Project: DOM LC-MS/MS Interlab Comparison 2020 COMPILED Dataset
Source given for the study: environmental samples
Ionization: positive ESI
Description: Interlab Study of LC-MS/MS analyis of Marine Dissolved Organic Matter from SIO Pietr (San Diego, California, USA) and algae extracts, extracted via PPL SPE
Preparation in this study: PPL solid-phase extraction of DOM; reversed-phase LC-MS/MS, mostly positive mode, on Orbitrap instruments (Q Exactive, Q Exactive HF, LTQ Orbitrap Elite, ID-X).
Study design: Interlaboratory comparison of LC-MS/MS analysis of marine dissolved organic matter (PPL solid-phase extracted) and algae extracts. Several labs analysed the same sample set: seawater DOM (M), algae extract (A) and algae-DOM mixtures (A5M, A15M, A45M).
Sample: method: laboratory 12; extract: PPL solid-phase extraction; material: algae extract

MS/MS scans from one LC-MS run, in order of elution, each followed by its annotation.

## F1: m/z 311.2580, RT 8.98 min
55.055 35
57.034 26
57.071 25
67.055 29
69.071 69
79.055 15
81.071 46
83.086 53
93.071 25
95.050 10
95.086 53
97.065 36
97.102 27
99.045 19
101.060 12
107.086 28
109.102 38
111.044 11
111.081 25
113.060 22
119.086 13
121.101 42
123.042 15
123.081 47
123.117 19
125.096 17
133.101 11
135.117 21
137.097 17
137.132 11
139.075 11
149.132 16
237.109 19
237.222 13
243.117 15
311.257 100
The ion is C19H35O3+.
Assigned peaks: 55.055: C4H7+ | 57.034: C3H5O+ | 57.071: C4H9+ | 67.055: C5H7+ | 69.071: C5H9+ | 79.055: C6H7+ | 81.071: C6H9+ | 83.086: C6H11+ | 93.071: C7H9+ | 95.050: C6H7O+ | 95.086: C7H11+ | 97.065: C6H9O+ | 97.102: C7H13+ | 99.045: C5H7O2+ | 101.060: C5H9O2+ | 107.086: C8H11+ | 109.102: C8H13+ | 111.044: C6H7O2+ | 111.081: C7H11O+ | 113.060: C6H9O2+ | 119.086: C9H11+ | 137.132: C10H17+ | 139.075: C8H11O2+ | 149.132: C11H17+ | 237.222: C16H29O+ (loss of C3H6O2) | 311.257: C19H35O3+ precursor

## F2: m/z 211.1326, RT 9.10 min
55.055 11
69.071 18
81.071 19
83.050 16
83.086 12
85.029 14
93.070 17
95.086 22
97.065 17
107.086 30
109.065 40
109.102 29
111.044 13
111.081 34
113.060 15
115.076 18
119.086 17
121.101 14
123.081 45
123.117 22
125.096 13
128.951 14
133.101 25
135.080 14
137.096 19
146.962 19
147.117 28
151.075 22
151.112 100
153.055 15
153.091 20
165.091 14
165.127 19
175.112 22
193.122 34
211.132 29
Likely formula C12H18O3 ([M+H]+, ion C12H19O3+).
Chance of each structure for C12H18O3 [M+H]+: Jasmonic acid, CCC=CCC1C(=O)CCC1CC(=O)O (0.12) | not listed (0.88)
Assigned peaks: 55.055: C4H7+ | 69.071: C5H9+ | 81.071: C6H9+ | 83.050: C5H7O+ | 83.086: C6H11+ | 85.029: C4H5O2+ | 93.070: C7H9+ | 95.086: C7H11+ | 97.065: C6H9O+ | 107.086: C8H11+ | 109.065: C7H9O+ | 109.102: C8H13+ | 111.044: C6H7O2+ | 111.081: C7H11O+ | 113.060: C6H9O2+ (loss of C6H10O) | 115.076: C6H11O2+ (loss of C6H8O) | 119.086: C9H11+ (loss of C3H8O3) | 135.080: C9H11O+ (loss of C3H8O2) | 147.117: C11H15+ (loss of CH2O2 + H2O) | 151.075: C9H11O2+ (loss of C3H8O) | 151.112: C10H15O+ (loss of C2H4O2) | 153.055: C8H9O3+ (loss of C4H10) | 153.091: C9H13O2+ (loss of C3H6O) | 165.091: C10H13O2+ (loss of C2H6O) | 165.127: C11H17O+ (loss of CH2O2) | 175.112: C12H15O+ (loss of 2 H2O) | 193.122: C12H17O2+ (loss of H2O) | 211.132: C12H19O3+ precursor

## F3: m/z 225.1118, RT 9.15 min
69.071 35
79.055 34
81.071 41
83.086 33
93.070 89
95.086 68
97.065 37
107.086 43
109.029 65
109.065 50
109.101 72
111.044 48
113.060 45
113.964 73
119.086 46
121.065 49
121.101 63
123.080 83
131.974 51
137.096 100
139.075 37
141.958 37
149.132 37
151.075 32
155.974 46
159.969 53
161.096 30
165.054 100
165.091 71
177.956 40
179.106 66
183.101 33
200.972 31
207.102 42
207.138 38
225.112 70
The ion is C12H17O4+.
Assigned peaks: 69.071: C5H9+ | 79.055: C6H7+ | 81.071: C6H9+ | 83.086: C6H11+ | 93.070: C7H9+ | 95.086: C7H11+ | 97.065: C6H9O+ | 107.086: C8H11+ | 109.029: C6H5O2+ | 109.065: C7H9O+ | 109.101: C8H13+ | 111.044: C6H7O2+ | 113.060: C6H9O2+ | 119.086: C9H11+ | 121.065: C8H9O+ | 139.075: C8H11O2+ (loss of C4H6O2) | 151.075: C9H11O2+ (loss of C3H6O2) | 161.096: C11H13O+ (loss of CH2O2 + H2O) | 165.054: C9H9O3+ (loss of C3H8O) | 165.091: C10H13O2+ (loss of C2H4O2) | 179.106: C11H15O2+ (loss of CH2O2) | 183.101: C10H15O3+ (loss of C2H2O) | 207.102: C12H15O3+ (loss of H2O) | 225.112: C12H17O4+ precursor

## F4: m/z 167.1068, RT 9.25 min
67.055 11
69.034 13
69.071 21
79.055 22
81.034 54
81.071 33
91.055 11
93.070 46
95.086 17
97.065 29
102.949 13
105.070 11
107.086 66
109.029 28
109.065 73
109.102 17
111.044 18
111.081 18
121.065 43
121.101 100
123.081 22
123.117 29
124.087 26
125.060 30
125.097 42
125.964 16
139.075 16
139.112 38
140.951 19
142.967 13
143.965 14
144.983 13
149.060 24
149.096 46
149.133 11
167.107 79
The ion is C10H15O2+.
Assigned peaks: 67.055: C5H7+ | 69.034: C4H5O+ (loss of C6H10O) | 69.071: C5H9+ (loss of C5H6O2) | 79.055: C6H7+ (loss of C4H8O2) | 81.034: C5H5O+ (loss of C5H10O) | 81.071: C6H9+ (loss of C4H6O2) | 91.055: C7H7+ (loss of C3H8O2) | 93.070: C7H9+ (loss of C3H6O2) | 95.086: C7H11+ (loss of C3H4O2) | 97.065: C6H9O+ (loss of C4H6O) | 105.070: C8H9+ (loss of C2H6O2) | 107.086: C8H11+ (loss of C2H4O2) | 109.029: C6H5O2+ (loss of C4H10) | 109.065: C7H9O+ (loss of C3H6O) | 109.102: C8H13+ (loss of C2H2O2) | 111.044: C6H7O2+ (loss of C4H8) | 111.081: C7H11O+ (loss of C3H4O) | 121.065: C8H9O+ (loss of C2H6O) | 125.060: C7H9O2+ (loss of C3H6) | 139.075: C8H11O2+ (loss of C2H4) | 139.112: C9H15O+ (loss of CO) | 149.096: C10H13O+ (loss of H2O) | 167.107: C10H15O2+ precursor

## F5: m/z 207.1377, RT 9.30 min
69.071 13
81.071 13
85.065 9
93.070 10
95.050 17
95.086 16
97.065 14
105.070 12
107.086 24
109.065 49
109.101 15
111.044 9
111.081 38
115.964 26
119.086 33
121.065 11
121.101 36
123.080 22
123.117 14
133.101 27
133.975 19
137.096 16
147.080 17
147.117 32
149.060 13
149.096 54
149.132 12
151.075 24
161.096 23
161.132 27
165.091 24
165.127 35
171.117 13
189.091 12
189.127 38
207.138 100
The ion is C13H19O2+.
Chance of each structure for C13H18O2 [M+H]+: 4-Oxo-b-ionone, CC(=O)C=CC1=C(C)C(=O)CCC1(C)C (0.06) | CC1=CCC2(O1)C(C)=CC(=O)CC2(C)C (0.04) | 3,5,5-trimethyl-4-[(E)-3-oxobut-1-enyl]cyclohex-3-en-1-one, CC(=O)C=CC1=C(C)CC(=O)CC1(C)C (0.04) | not listed (0.86)
Assigned peaks: 69.071: C5H9+ | 81.071: C6H9+ | 85.065: C5H9O+ | 93.070: C7H9+ | 95.050: C6H7O+ | 95.086: C7H11+ | 97.065: C6H9O+ | 105.070: C8H9+ | 107.086: C8H11+ | 109.065: C7H9O+ (loss of C6H10O) | 109.101: C8H13+ (loss of C5H6O2) | 111.044: C6H7O2+ (loss of C7H12) | 111.081: C7H11O+ (loss of C6H8O) | 119.086: C9H11+ (loss of C4H8O2) | 121.065: C8H9O+ (loss of C5H10O) | 147.080: C10H11O+ (loss of C3H8O) | 147.117: C11H15+ (loss of C2H4O2) | 149.060: C9H9O2+ (loss of C4H10) | 149.096: C10H13O+ (loss of C3H6O) | 149.132: C11H17+ (loss of C2H2O2) | 151.075: C9H11O2+ (loss of C4H8) | 161.132: C12H17+ (loss of CH2O2) | 165.091: C10H13O2+ (loss of C3H6) | 165.127: C11H17O+ (loss of C2H2O) | 171.117: C13H15+ (loss of 2 H2O) | 189.127: C13H17O+ (loss of H2O) | 207.138: C13H19O2+ precursor

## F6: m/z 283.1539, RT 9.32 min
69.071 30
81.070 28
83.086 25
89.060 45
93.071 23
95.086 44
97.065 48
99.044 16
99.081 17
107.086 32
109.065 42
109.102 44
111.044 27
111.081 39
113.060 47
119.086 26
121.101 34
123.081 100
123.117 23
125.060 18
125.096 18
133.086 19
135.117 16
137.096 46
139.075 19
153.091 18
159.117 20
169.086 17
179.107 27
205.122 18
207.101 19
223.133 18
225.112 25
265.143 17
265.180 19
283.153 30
The ion is C15H23O5+.
Assigned peaks: 69.071: C5H9+ | 81.070: C6H9+ | 83.086: C6H11+ | 89.060: C4H9O2+ | 93.071: C7H9+ | 95.086: C7H11+ | 97.065: C6H9O+ | 99.044: C5H7O2+ | 99.081: C6H11O+ | 107.086: C8H11+ | 109.065: C7H9O+ | 109.102: C8H13+ | 111.044: C6H7O2+ | 111.081: C7H11O+ | 113.060: C6H9O2+ | 119.086: C9H11+ | 125.060: C7H9O2+ | 139.075: C8H11O2+ | 153.091: C9H13O2+ | 159.117: C12H15+ | 169.086: C9H13O3+ | 179.107: C11H15O2+ | 205.122: C13H17O2+ (loss of C2H6O3) | 207.101: C12H15O3+ (loss of C3H8O2) | 223.133: C13H19O3+ (loss of C2H4O2) | 225.112: C12H17O4+ (loss of C3H6O) | 265.143: C15H21O4+ (loss of H2O) | 283.153: C15H23O5+ precursor

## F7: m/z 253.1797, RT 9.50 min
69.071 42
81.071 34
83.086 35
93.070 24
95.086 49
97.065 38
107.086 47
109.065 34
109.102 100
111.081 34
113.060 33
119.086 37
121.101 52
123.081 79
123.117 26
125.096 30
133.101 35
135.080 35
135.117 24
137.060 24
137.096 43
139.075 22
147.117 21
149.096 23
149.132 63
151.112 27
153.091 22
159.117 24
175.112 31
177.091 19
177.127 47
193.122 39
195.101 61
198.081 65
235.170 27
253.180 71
The ion is C15H25O3+.
Assigned peaks: 69.071: C5H9+ | 81.071: C6H9+ | 83.086: C6H11+ | 93.070: C7H9+ | 95.086: C7H11+ | 97.065: C6H9O+ | 107.086: C8H11+ | 109.065: C7H9O+ | 109.102: C8H13+ | 111.081: C7H11O+ | 113.060: C6H9O2+ | 119.086: C9H11+ | 135.080: C9H11O+ | 137.060: C8H9O2+ | 139.075: C8H11O2+ | 147.117: C11H15+ | 149.096: C10H13O+ | 149.132: C11H17+ | 151.112: C10H15O+ | 153.091: C9H13O2+ | 159.117: C12H15+ (loss of C3H10O3) | 175.112: C12H15O+ (loss of C3H10O2) | 177.127: C12H17O+ (loss of C3H8O2) | 193.122: C12H17O2+ (loss of C3H8O) | 195.101: C11H15O3+ (loss of C4H10) | 235.170: C15H23O2+ (loss of H2O) | 253.180: C15H25O3+ precursor

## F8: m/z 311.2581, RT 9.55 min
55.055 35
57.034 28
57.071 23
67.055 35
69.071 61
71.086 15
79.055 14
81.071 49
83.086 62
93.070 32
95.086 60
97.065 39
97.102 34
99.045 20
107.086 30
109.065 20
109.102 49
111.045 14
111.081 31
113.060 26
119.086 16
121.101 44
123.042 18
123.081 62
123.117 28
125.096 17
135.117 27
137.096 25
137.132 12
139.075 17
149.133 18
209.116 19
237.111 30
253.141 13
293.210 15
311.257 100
The ion is C19H35O3+.
Assigned peaks: 55.055: C4H7+ | 57.034: C3H5O+ | 57.071: C4H9+ | 67.055: C5H7+ | 69.071: C5H9+ | 71.086: C5H11+ | 79.055: C6H7+ | 81.071: C6H9+ | 83.086: C6H11+ | 93.070: C7H9+ | 95.086: C7H11+ | 97.065: C6H9O+ | 97.102: C7H13+ | 99.045: C5H7O2+ | 107.086: C8H11+ | 109.065: C7H9O+ | 109.102: C8H13+ | 111.045: C6H7O2+ | 111.081: C7H11O+ | 113.060: C6H9O2+ | 119.086: C9H11+ | 137.132: C10H17+ | 139.075: C8H11O2+ | 149.133: C11H17+ | 311.257: C19H35O3+ precursor

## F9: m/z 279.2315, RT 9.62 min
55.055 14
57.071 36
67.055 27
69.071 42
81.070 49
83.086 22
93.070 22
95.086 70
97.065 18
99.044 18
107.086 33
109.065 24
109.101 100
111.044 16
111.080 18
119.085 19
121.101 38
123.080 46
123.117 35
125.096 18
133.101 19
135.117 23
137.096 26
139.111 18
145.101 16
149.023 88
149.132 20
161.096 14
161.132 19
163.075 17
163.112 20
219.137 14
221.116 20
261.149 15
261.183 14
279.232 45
The ion is C18H31O2+.
Assigned peaks: 55.055: C4H7+ | 57.071: C4H9+ | 67.055: C5H7+ | 69.071: C5H9+ | 81.070: C6H9+ | 83.086: C6H11+ | 93.070: C7H9+ | 95.086: C7H11+ | 97.065: C6H9O+ | 99.044: C5H7O2+ | 107.086: C8H11+ | 109.065: C7H9O+ | 109.101: C8H13+ | 111.044: C6H7O2+ | 111.080: C7H11O+ | 119.085: C9H11+ | 139.111: C9H15O+ | 149.132: C11H17+ | 161.132: C12H17+ | 163.112: C11H15O+ | 279.232: C18H31O2+ precursor

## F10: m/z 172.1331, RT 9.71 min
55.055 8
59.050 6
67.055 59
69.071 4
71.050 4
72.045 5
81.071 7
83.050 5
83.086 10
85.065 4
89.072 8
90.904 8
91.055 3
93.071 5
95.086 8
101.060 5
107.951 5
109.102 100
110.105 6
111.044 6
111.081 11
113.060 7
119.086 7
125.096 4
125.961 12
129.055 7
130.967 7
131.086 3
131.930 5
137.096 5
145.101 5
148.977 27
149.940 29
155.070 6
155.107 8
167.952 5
Likely formula C9H14O2 ([M+NH4]+, ion C9H18NO2+).
Assigned peaks: 55.055: C4H7+ | 59.050: C3H7O+ | 67.055: C5H7+ | 69.071: C5H9+ | 71.050: C4H7O+ | 81.071: C6H9+ (loss of C3H9NO2) | 83.050: C5H7O+ (loss of C4H11NO) | 83.086: C6H11+ (loss of C3H7NO2) | 85.065: C5H9O+ (loss of C4H9NO) | 93.071: C7H9+ (loss of C2H9NO2) | 95.086: C7H11+ (loss of C2H7NO2) | 101.060: C5H9O2+ (loss of C4H9N) | 109.102: C8H13+ (loss of CH5NO2) | 111.081: C7H11O+ (loss of C2H7NO) | 113.060: C6H9O2+ (loss of C3H9N) | 119.086: C9H11+ (loss of 2 H2O + NH3) | 155.107: C9H15O2+ (loss of NH3)

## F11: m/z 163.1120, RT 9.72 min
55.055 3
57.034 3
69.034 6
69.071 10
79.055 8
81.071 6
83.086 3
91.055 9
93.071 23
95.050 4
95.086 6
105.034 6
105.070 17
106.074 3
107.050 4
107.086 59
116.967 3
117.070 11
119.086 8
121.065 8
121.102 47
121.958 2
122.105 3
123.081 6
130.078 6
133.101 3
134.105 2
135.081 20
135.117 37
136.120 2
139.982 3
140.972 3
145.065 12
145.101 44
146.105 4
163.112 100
The ion is C11H15O+.
Assigned peaks: 55.055: C4H7+ | 57.034: C3H5O+ | 69.034: C4H5O+ (loss of C7H10) | 69.071: C5H9+ (loss of C6H6O) | 79.055: C6H7+ (loss of C5H8O) | 81.071: C6H9+ (loss of C5H6O) | 83.086: C6H11+ (loss of C5H4O) | 91.055: C7H7+ (loss of C4H8O) | 93.071: C7H9+ (loss of C4H6O) | 95.050: C6H7O+ (loss of C5H8) | 95.086: C7H11+ (loss of C4H4O) | 105.034: C7H5O+ (loss of C4H10) | 105.070: C8H9+ (loss of C3H6O) | 107.050: C7H7O+ (loss of C4H8) | 107.086: C8H11+ (loss of C3H4O) | 117.070: C9H9+ (loss of C2H6O) | 119.086: C9H11+ (loss of C2H4O) | 121.065: C8H9O+ (loss of C3H6) | 135.081: C9H11O+ (loss of C2H4) | 145.101: C11H13+ (loss of H2O) | 163.112: C11H15O+ precursor

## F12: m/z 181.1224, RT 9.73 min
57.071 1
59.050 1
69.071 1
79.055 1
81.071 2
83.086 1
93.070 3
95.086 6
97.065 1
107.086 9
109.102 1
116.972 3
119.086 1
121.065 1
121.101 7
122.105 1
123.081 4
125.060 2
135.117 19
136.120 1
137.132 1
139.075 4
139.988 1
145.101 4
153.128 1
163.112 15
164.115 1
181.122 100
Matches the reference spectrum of Dihydroactinidiolide. Formula C11H16O2, ion [M+H]+, structure CC1(C)CCCC2(C)OC(=O)C=C12.
Assigned peaks: 57.071: C4H9+ | 59.050: C3H7O+ | 69.071: C5H9+ | 79.055: C6H7+ | 81.071: C6H9+ | 83.086: C6H11+ (loss of C5H6O2) | 93.070: C7H9+ (loss of C4H8O2) | 95.086: C7H11+ (loss of C4H6O2) | 97.065: C6H9O+ (loss of C5H8O) | 107.086: C8H11+ (loss of C3H6O2) | 109.102: C8H13+ (loss of C3H4O2) | 119.086: C9H11+ (loss of C2H6O2) | 121.065: C8H9O+ (loss of C3H8O) | 125.060: C7H9O2+ (loss of C4H8) | 137.132: C10H17+ (loss of CO2) | 139.075: C8H11O2+ (loss of C3H6) | 145.101: C11H13+ (loss of 2 H2O) | 153.128: C10H17O+ (loss of CO) | 163.112: C11H15O+ (loss of H2O) | 181.122: C11H17O2+ precursor

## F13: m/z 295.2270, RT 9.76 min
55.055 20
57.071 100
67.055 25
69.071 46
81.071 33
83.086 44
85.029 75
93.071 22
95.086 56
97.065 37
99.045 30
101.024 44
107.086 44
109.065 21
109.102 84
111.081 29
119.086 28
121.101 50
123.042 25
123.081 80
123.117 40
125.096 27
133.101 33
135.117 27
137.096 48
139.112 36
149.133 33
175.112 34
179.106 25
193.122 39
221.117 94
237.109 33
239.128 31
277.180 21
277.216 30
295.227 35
The ion is C18H31O3+.
Assigned peaks: 55.055: C4H7+ | 57.071: C4H9+ | 67.055: C5H7+ | 69.071: C5H9+ | 81.071: C6H9+ | 83.086: C6H11+ | 85.029: C4H5O2+ | 93.071: C7H9+ | 95.086: C7H11+ | 97.065: C6H9O+ | 99.045: C5H7O2+ | 101.024: C4H5O3+ | 107.086: C8H11+ | 109.065: C7H9O+ | 109.102: C8H13+ | 111.081: C7H11O+ | 119.086: C9H11+ | 139.112: C9H15O+ | 149.133: C11H17+ | 179.106: C11H15O2+ | 193.122: C12H17O2+ | 277.216: C18H29O2+ (loss of H2O) | 295.227: C18H31O3+ precursor

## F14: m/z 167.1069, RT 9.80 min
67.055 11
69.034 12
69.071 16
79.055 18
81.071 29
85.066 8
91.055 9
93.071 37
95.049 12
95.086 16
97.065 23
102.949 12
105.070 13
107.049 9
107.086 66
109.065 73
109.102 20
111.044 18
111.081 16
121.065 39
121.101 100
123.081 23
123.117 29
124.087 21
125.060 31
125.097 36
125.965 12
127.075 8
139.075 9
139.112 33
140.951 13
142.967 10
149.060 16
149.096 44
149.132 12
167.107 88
The ion is C10H15O2+.
Assigned peaks: 67.055: C5H7+ | 69.034: C4H5O+ (loss of C6H10O) | 69.071: C5H9+ (loss of C5H6O2) | 79.055: C6H7+ (loss of C4H8O2) | 81.071: C6H9+ (loss of C4H6O2) | 85.066: C5H9O+ (loss of C5H6O) | 91.055: C7H7+ (loss of C3H8O2) | 93.071: C7H9+ (loss of C3H6O2) | 95.049: C6H7O+ (loss of C4H8O) | 95.086: C7H11+ (loss of C3H4O2) | 97.065: C6H9O+ (loss of C4H6O) | 105.070: C8H9+ (loss of C2H6O2) | 107.049: C7H7O+ (loss of C3H8O) | 107.086: C8H11+ (loss of C2H4O2) | 109.065: C7H9O+ (loss of C3H6O) | 109.102: C8H13+ (loss of C2H2O2) | 111.044: C6H7O2+ (loss of C4H8) | 111.081: C7H11O+ (loss of C3H4O) | 121.065: C8H9O+ (loss of C2H6O) | 125.060: C7H9O2+ (loss of C3H6) | 127.075: C7H11O2+ (loss of C3H4) | 139.075: C8H11O2+ (loss of C2H4) | 139.112: C9H15O+ (loss of CO) | 149.096: C10H13O+ (loss of H2O) | 167.107: C10H15O2+ precursor

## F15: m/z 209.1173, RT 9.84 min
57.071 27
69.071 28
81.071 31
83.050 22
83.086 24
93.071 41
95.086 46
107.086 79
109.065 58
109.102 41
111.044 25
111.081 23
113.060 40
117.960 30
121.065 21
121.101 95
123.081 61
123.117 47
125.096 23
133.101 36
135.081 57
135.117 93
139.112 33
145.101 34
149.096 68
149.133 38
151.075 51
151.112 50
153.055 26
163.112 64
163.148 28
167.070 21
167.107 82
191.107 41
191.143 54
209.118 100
The ion is C12H17O3+.
Assigned peaks: 57.071: C4H9+ | 69.071: C5H9+ | 81.071: C6H9+ | 83.050: C5H7O+ | 83.086: C6H11+ | 93.071: C7H9+ | 95.086: C7H11+ | 107.086: C8H11+ | 109.065: C7H9O+ | 109.102: C8H13+ | 111.044: C6H7O2+ (loss of C6H10O) | 111.081: C7H11O+ (loss of C5H6O2) | 113.060: C6H9O2+ (loss of C6H8O) | 121.065: C8H9O+ (loss of C4H8O2) | 135.081: C9H11O+ (loss of C3H6O2) | 139.112: C9H15O+ (loss of C3H2O2) | 145.101: C11H13+ (loss of CH2O2 + H2O) | 149.096: C10H13O+ (loss of C2H4O2) | 151.075: C9H11O2+ (loss of C3H6O) | 151.112: C10H15O+ (loss of C2H2O2) | 153.055: C8H9O3+ (loss of C4H8) | 163.112: C11H15O+ (loss of CH2O2) | 167.070: C9H11O3+ (loss of C3H6) | 167.107: C10H15O2+ (loss of C2H2O) | 191.107: C12H15O2+ (loss of H2O) | 209.118: C12H17O3+ precursor

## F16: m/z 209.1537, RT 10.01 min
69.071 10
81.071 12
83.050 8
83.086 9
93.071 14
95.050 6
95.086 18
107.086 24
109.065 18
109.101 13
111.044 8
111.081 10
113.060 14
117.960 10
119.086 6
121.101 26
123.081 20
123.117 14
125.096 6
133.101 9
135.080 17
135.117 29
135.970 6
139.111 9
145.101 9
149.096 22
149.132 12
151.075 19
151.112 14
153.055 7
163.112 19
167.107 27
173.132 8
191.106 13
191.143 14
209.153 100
The ion is C13H21O2+.
Assigned peaks: 69.071: C5H9+ | 81.071: C6H9+ | 83.050: C5H7O+ | 83.086: C6H11+ | 93.071: C7H9+ | 95.050: C6H7O+ | 95.086: C7H11+ | 107.086: C8H11+ | 109.065: C7H9O+ | 109.101: C8H13+ | 111.044: C6H7O2+ (loss of C7H14) | 111.081: C7H11O+ (loss of C6H10O) | 113.060: C6H9O2+ (loss of C7H12) | 119.086: C9H11+ (loss of C4H10O2) | 135.080: C9H11O+ (loss of C4H10O) | 139.111: C9H15O+ (loss of C4H6O) | 145.101: C11H13+ (loss of C2H8O2) | 149.096: C10H13O+ (loss of C3H8O) | 149.132: C11H17+ (loss of C2H4O2) | 151.075: C9H11O2+ (loss of C4H10) | 151.112: C10H15O+ (loss of C3H6O) | 163.112: C11H15O+ (loss of C2H6O) | 167.107: C10H15O2+ (loss of C3H6) | 173.132: C13H17+ (loss of 2 H2O) | 191.143: C13H19O+ (loss of H2O) | 209.153: C13H21O2+ precursor

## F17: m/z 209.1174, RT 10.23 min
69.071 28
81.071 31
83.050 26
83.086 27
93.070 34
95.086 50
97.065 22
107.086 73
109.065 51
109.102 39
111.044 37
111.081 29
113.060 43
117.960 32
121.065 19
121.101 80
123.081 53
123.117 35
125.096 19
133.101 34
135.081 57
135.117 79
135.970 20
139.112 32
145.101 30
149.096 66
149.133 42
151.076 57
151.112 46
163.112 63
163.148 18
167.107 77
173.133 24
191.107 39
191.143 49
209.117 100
The ion is C12H17O3+.
Assigned peaks: 69.071: C5H9+ | 81.071: C6H9+ | 83.050: C5H7O+ | 83.086: C6H11+ | 93.070: C7H9+ | 95.086: C7H11+ | 97.065: C6H9O+ | 107.086: C8H11+ | 109.065: C7H9O+ | 109.102: C8H13+ | 111.044: C6H7O2+ (loss of C6H10O) | 111.081: C7H11O+ (loss of C5H6O2) | 113.060: C6H9O2+ (loss of C6H8O) | 121.065: C8H9O+ (loss of C4H8O2) | 135.081: C9H11O+ (loss of C3H6O2) | 139.112: C9H15O+ (loss of C3H2O2) | 145.101: C11H13+ (loss of CH2O2 + H2O) | 149.096: C10H13O+ (loss of C2H4O2) | 151.076: C9H11O2+ (loss of C3H6O) | 151.112: C10H15O+ (loss of C2H2O2) | 163.112: C11H15O+ (loss of CH2O2) | 167.107: C10H15O2+ (loss of C2H2O) | 191.107: C12H15O2+ (loss of H2O) | 209.117: C12H17O3+ precursor

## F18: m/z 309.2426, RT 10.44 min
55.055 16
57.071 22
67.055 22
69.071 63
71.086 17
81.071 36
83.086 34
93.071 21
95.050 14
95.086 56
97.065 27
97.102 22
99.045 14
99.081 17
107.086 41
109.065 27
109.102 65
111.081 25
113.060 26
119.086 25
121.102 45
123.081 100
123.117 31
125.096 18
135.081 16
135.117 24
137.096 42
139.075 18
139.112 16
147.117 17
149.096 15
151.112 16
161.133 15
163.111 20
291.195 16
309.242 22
Likely formula C19H32O3 ([M+H]+, ion C19H33O3+).
Assigned peaks: 55.055: C4H7+ | 57.071: C4H9+ | 67.055: C5H7+ | 69.071: C5H9+ | 71.086: C5H11+ | 81.071: C6H9+ | 83.086: C6H11+ | 93.071: C7H9+ | 95.050: C6H7O+ | 95.086: C7H11+ | 97.065: C6H9O+ | 97.102: C7H13+ | 99.045: C5H7O2+ | 99.081: C6H11O+ | 107.086: C8H11+ | 109.065: C7H9O+ | 109.102: C8H13+ | 111.081: C7H11O+ | 113.060: C6H9O2+ | 119.086: C9H11+ | 135.081: C9H11O+ | 139.075: C8H11O2+ | 139.112: C9H15O+ | 147.117: C11H15+ | 149.096: C10H13O+ | 151.112: C10H15O+ | 161.133: C12H17+ | 163.111: C11H15O+ | 309.242: C19H33O3+ precursor
